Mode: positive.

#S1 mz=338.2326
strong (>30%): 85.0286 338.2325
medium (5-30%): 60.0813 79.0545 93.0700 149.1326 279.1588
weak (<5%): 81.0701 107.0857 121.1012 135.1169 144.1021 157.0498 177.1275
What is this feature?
Fragments: 279.1588 C16H23O4+, 149.1326 C11H17+, 93.0700 C7H9+, 85.0286 C4H5O2+, 79.0545 C6H7+, 60.0813 C3H10N+. CAR 12:3, C19H31NO4, [M+H]+; acylcarnitine by its class-specific fragments. tR 3.7 min.

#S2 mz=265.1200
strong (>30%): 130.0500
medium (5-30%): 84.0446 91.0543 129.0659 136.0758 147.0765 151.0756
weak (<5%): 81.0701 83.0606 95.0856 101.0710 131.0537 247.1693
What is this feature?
Main product ions: 136.0758 C8H10NO+, 130.0500 C5H8NO3+, 91.0543 C7H7+, 84.0446 C4H6NO+. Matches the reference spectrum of Phenylacetylglutamine. Formula C13H16N2O4, ion [M+H]+, structure NC(=O)CCC(NC(=O)Cc1ccccc1)C(=O)O. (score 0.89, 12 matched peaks). tR 3.7 min.

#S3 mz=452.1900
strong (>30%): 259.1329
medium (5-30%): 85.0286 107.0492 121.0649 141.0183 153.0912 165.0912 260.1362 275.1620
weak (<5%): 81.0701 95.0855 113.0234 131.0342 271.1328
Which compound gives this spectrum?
No annotation. tR 3.8 min.

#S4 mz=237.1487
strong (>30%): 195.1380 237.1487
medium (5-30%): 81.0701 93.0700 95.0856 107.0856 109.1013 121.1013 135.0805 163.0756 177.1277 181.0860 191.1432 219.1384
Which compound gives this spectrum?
Composition C14H21O3+; not identified further. Confidence 1.00. tR 3.8 min.

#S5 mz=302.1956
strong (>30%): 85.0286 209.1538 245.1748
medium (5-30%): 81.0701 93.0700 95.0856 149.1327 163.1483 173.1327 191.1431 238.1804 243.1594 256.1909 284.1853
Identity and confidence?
[M+H]+ of CAR 8:1;O, C15H27NO5 (rule-based lipid annotation). The places of the oxygens and of any double bond are not determined. tR 3.8 min.

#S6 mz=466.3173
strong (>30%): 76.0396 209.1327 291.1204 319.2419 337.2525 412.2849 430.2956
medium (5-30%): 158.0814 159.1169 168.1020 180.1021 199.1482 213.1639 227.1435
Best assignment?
Level 2: glycocholic acid | C26H43NO6 | [M+H]+ | CC(CCC(=O)NCC(=O)O)C1CCC2C3C(O)CC4CC(O)CCC4(C)C3CC(O)C12C No standard was run, so an isomer is possible. Belongs to Steroids and steroid derivatives. tR 3.8 min.

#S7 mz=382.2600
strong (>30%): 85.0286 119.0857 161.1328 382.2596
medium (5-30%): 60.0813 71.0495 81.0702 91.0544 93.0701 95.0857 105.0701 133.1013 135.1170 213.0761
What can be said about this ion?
CAR 14:3;O, C21H35NO5, [M+H]+; acylcarnitine by its class-specific fragments. Only the carbons, unsaturation and extra oxygens of the chain are known. tR 3.9 min.

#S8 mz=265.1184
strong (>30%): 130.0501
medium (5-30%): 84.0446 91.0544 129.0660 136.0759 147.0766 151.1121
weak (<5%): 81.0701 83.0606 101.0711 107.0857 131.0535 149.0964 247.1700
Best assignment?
[M+H]+, C13H16N2O4, NC(=O)CCC(NC(=O)Cc1ccccc1)C(=O)O, Phenylacetylglutamine [level 2]. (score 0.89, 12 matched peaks). tR 3.9 min.

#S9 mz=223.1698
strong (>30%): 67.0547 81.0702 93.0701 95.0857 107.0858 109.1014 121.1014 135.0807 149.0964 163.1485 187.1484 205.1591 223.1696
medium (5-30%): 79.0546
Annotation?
Composition C14H23O2+; not identified further. Confidence 1.00. tR 3.9 min.

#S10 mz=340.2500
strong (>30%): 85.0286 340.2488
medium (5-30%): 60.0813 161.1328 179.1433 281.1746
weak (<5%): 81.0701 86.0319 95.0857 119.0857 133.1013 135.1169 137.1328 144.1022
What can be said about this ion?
Level 3: CAR 12:2 | C19H33NO4 | [M+H]+. tR 4.0 min.

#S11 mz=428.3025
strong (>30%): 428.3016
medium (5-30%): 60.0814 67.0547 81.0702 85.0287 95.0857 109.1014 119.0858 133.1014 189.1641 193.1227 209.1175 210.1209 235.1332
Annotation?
Level 3: CAR 16:2;O2 | C23H41NO6 | [M+H]+. The places of the oxygens and of any double bond are not determined. tR 4.0 min.

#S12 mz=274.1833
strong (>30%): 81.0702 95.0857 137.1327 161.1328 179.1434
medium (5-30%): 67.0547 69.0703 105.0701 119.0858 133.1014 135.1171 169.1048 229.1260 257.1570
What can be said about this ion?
Best ion formula, uncertain: C14H28NO2S+. Confidence 0.71. tR 4.1 min.

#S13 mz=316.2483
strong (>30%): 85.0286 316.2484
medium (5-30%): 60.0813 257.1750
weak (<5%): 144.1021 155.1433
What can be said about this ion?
[M+H]+ of CAR 10:0, C17H33NO4; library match, given at the level the spectrum supports. The spectrum gives chain length, not branching or attachment site. Belongs to acylcarnitine. tR 4.1 min.

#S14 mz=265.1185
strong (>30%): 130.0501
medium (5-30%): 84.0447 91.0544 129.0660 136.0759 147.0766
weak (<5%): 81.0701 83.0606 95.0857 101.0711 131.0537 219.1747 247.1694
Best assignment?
Neutral formula C13H16N2O4 ([M+H]+); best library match Phenylacetylglutamine, SMILES C(CC(N)=O)C(NC(=O)Cc1ccccc1)C(=O)O. A positional isomer or stereoisomer could give the same spectrum. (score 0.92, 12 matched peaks). tR 4.1 min.

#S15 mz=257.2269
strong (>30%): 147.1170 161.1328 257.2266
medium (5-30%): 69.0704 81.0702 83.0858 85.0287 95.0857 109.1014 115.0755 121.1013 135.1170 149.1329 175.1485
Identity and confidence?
Composition C19H29+; not identified further. Confidence 1.00. tR 4.1 min.
Chance of each structure: 10% Androstane-3,17-diol, CC12CCC3C(CCC4CC(O)CCC43C)C1CCC2O as [M+H-2H2O]+; 9% CC12CCCC1C1CC=C3CC(O)CCC3(C)C1CC2 as [M+H-H2O]+; 9% CC12CCCC=C1CCC1C2CCC2(C)C(O)CCC12 as [M+H-H2O]+; 72% none of these

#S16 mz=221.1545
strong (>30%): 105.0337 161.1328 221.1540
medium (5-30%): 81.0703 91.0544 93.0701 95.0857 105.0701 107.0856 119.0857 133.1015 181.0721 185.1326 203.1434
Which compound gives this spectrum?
Ion C14H21O2+, likely [M+H]+ of C14H20O2; structure open. Confidence 0.78. tR 4.2 min.

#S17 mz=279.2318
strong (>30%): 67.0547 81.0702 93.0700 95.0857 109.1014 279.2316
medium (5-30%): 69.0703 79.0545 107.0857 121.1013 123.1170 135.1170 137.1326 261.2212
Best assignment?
Composition C18H31O2+; not identified further. Likely class: Fatty Acyls. Confidence 1.00. tR 4.2 min.

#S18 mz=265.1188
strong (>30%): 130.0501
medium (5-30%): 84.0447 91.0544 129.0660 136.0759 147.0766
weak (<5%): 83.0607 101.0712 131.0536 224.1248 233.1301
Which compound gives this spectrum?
Phenylacetylglutamine, C13H16N2O4, [M+H]+, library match (level 2). SMILES NC(=O)CCC(NC(=O)Cc1ccccc1)C(=O)O Stereochemistry is not determined. tR 4.3 min.

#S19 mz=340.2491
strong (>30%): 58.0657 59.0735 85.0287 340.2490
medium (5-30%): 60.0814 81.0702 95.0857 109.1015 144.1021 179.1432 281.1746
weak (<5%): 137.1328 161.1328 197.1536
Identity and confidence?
acylcarnitine; CAR 12:2; C19H33NO4; [M+H]+. tR 4.3 min.

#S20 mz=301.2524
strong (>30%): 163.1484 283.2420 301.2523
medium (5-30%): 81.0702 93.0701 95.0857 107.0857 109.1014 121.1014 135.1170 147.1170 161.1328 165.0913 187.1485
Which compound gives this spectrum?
Peaks explained: 283.2420 C21H31+, 163.1484 C12H19+, 121.1014 C9H13+, 95.0857 C7H11+, 93.0701 C7H9+, 81.0702 C6H9+. Composition C21H33O+; not identified further. Likely class: Steroids and steroid derivatives. Confidence 1.00. tR 4.3 min.

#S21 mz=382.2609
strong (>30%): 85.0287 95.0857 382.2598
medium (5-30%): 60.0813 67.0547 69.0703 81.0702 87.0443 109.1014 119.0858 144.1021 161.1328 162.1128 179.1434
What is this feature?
Fragments: 95.0857 C7H11+, 85.0287 C4H5O2+, 81.0702 C6H9+, 60.0813 C3H10N+. Level 3: CAR 14:3;O | C21H35NO5 | [M+H]+. Only the carbons, unsaturation and extra oxygens of the chain are known. tR 4.3 min.

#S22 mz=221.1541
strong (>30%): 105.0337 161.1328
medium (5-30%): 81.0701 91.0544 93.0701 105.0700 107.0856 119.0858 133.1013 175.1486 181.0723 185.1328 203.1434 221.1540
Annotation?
Fragment formulas: 161.1328 C12H17+, 119.0858 C9H11+, 105.0337 C7H5O+. Composition C14H21O2+; not identified further. Confidence 1.00. tR 4.4 min.

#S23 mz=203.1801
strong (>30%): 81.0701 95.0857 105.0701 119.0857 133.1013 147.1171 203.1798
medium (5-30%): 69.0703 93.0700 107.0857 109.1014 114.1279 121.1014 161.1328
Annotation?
Fragments: 147.1171 C11H15+, 133.1013 C10H13+, 119.0857 C9H11+, 105.0701 C8H9+, 95.0857 C7H11+, 81.0701 C6H9+. Composition C15H23+; not identified further. Confidence 1.00. tR 4.4 min.

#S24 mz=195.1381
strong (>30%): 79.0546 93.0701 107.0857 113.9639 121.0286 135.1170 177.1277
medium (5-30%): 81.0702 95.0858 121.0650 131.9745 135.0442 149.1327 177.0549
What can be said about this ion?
Peaks explained: 135.1170 C10H15+, 93.0701 C7H9+. Composition C12H19O2+; not identified further. Confidence 1.00. tR 4.4 min.

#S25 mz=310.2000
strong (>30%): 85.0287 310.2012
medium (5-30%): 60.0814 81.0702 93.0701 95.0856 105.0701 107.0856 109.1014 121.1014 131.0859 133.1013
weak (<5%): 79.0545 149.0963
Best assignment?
Main product ions: 121.1014 C9H13+, 107.0856 C8H11+, 93.0701 C7H9+, 85.0287 C4H5O2+, 81.0702 C6H9+, 60.0814 C3H10N+. Lipid: CAR 10:3 (C17H27NO4, [M+H]+). Double-bond position and branching are not determined. tR 4.4 min.

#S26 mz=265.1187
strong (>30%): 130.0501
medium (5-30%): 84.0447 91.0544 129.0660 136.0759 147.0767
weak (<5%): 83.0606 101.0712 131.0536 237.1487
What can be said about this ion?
Losses: C5H7NO3 (pyroglutamic acid) to 136.0759. C13H16N2O4, seen as [M+H]+. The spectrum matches Phenylacetylglutamine, NC(=O)CCC(NC(=O)Cc1ccccc1)C(=O)O (MSI level 2). Regioisomers cannot be ruled out by MS2. tR 4.5 min.

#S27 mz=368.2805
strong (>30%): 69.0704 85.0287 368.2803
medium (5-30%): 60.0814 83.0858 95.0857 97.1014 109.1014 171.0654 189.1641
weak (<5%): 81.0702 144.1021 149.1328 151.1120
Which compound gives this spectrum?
Assigned ions: 85.0287 C4H5O2+, 69.0704 C5H9+. Fragments are those of a acylcarnitine. Mass fits CAR 14:2, C21H37NO4, as [M+H]+. Double-bond position and branching are not determined. tR 4.5 min.

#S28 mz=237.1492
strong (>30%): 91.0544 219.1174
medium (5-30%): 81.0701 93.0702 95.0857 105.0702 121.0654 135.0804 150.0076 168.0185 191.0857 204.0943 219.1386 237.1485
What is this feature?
Composition C14H21O3+; not identified further. Confidence 0.99. tR 4.5 min.

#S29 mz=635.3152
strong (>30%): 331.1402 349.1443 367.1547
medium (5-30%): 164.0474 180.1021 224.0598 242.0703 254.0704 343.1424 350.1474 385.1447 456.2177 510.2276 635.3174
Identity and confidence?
Unassigned. tR 4.5 min.

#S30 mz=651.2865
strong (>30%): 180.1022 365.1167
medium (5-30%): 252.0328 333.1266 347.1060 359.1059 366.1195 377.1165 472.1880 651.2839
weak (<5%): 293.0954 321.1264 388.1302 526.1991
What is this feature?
Unknown. tR 4.5 min.

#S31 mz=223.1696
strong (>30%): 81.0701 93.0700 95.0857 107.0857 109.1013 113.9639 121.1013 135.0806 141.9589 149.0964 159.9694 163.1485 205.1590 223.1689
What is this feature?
Fragment formulas: 163.1485 C12H19+, 121.1013 C9H13+, 107.0857 C8H11+, 93.0700 C7H9+. Composition C14H23O2+; not identified further. Confidence 0.97. tR 4.6 min.

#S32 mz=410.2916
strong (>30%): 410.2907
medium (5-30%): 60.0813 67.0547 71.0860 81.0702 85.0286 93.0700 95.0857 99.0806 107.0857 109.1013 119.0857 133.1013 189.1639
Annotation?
Fragments: 189.1639 C14H21+, 133.1013 C10H13+, 119.0857 C9H11+, 109.1013 C8H13+, 67.0547 C5H7+, 60.0813 C3H10N+. Fragments are those of a acylcarnitine. Mass fits CAR 16:3;O, C23H39NO5, as [M+H]+. The places of the oxygens and of any double bond are not determined. tR 4.6 min.

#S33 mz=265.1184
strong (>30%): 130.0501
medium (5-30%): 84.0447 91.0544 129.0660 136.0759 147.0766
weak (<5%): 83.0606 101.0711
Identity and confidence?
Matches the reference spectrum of Phenylacetylglutamine. Formula C13H16N2O4, ion [M+H]+, structure NC(=O)CCC(NC(=O)Cc1ccccc1)C(=O)O. Compound class: Carboxylic acids and derivatives. tR 4.6 min.

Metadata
Source: Homo sapiens
Acquired on: Q Exactive
Run details: clinical group: healthy; material: urine; extract: methanol; method: C18 positive ESI, Q Exactive
Study: Amerindians UrbanizationGradient
